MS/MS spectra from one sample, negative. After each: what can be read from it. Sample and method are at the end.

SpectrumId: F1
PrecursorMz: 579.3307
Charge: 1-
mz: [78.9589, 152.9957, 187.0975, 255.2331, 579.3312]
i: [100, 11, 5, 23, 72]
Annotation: The ion is C28H52O10P-. Confidence 1.00.
Annotated peaks: 78.9589 = O3P-; 152.9957 = C3H6O5P-; 187.0975 = C9H15O4-; 255.2331 = C16H31O2-; 579.3312 = precursor

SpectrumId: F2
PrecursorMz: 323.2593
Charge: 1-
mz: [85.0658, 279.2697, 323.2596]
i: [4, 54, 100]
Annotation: C20H35O3-; most likely C20H36O3 as [M-H]-. No structure assigned. Confidence 0.99.
Annotated peaks: 85.0658 = C5H9O-; 279.2697 = C19H35O- (CO2 lost); 323.2596 = precursor

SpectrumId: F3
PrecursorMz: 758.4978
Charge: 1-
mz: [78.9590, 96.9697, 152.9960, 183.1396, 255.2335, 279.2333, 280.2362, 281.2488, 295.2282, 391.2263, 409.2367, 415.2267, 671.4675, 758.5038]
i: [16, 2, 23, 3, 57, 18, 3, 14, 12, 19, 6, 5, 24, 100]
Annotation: Fragments are those of a phosphatidylserine. Mass fits PS 16:0_18:2, C40H74NO10P, as [M-H]-.
Annotated peaks: 78.9590 = O3P-; 96.9697 = H2O4P-; 152.9960 = C3H6O5P-; 183.1396 = C11H19O2-; 255.2335 = C16H31O2-; 279.2333 = C18H31O2-; 281.2488 = C18H33O2-; 295.2282 = C18H31O3-; 391.2263 = C19H36O6P-; 409.2367 = C19H38O7P-; 415.2267 = C21H36O6P-; 671.4675 = C37H68O8P- (C3H5NO2 lost); 758.5038 = precursor

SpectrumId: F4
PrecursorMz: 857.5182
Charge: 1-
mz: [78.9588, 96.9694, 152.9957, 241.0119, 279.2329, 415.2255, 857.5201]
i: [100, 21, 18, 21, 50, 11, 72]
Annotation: Lipid: PI 18:2_18:2 (C45H79O13P, [M-H]-).
Annotated peaks: 78.9588 = O3P-; 96.9694 = H2O4P-; 152.9957 = C3H6O5P-; 241.0119 = C6H10O8P-; 279.2329 = C18H31O2-; 415.2255 = C21H36O6P-; 857.5201 = precursor

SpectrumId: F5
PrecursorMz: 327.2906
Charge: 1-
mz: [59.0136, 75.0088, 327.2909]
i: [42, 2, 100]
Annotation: The ion is C20H39O3-. Confidence 0.97.
Annotated peaks: 59.0136 = C2H3O2-; 75.0088 = C2H3O3-; 327.2909 = precursor

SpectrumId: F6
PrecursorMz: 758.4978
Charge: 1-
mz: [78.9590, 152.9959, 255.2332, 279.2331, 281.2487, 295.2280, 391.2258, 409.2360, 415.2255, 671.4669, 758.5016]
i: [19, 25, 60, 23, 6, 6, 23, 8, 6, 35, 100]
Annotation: Head-group and chain ions give phosphatidylserine: PS 16:0_18:2, C40H74NO10P, [M-H]-.
Annotated peaks: 78.9590 = O3P-; 152.9959 = C3H6O5P-; 255.2332 = C16H31O2-; 279.2331 = C18H31O2-; 281.2487 = C18H33O2-; 295.2280 = C18H31O3-; 391.2258 = C19H36O6P-; 409.2360 = C19H38O7P-; 415.2255 = C21H36O6P-; 671.4669 = C37H68O8P- (C3H5NO2 lost); 758.5016 = precursor

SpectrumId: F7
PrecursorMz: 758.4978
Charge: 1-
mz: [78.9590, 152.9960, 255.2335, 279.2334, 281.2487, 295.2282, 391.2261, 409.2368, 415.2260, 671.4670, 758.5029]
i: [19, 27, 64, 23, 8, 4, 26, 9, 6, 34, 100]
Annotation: phosphatidylserine; PS 16:0_18:2; C40H74NO10P; [M-H]-.
Annotated peaks: 78.9590 = O3P-; 152.9960 = C3H6O5P-; 255.2335 = C16H31O2-; 279.2334 = C18H31O2-; 281.2487 = C18H33O2-; 295.2282 = C18H31O3-; 391.2261 = C19H36O6P-; 409.2368 = C19H38O7P-; 415.2260 = C21H36O6P-; 671.4670 = C37H68O8P- (C3H5NO2 lost); 758.5029 = precursor

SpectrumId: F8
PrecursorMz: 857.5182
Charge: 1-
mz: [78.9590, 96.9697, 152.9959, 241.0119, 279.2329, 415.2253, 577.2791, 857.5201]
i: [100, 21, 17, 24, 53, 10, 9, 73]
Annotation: Level 3: PI 18:2_18:2 | C45H79O13P | [M-H]-.
Annotated peaks: 78.9590 = O3P-; 96.9697 = H2O4P-; 152.9959 = C3H6O5P-; 241.0119 = C6H10O8P-; 279.2329 = C18H31O2-; 415.2253 = C21H36O6P-; 577.2791 = C27H46O11P-; 857.5201 = precursor
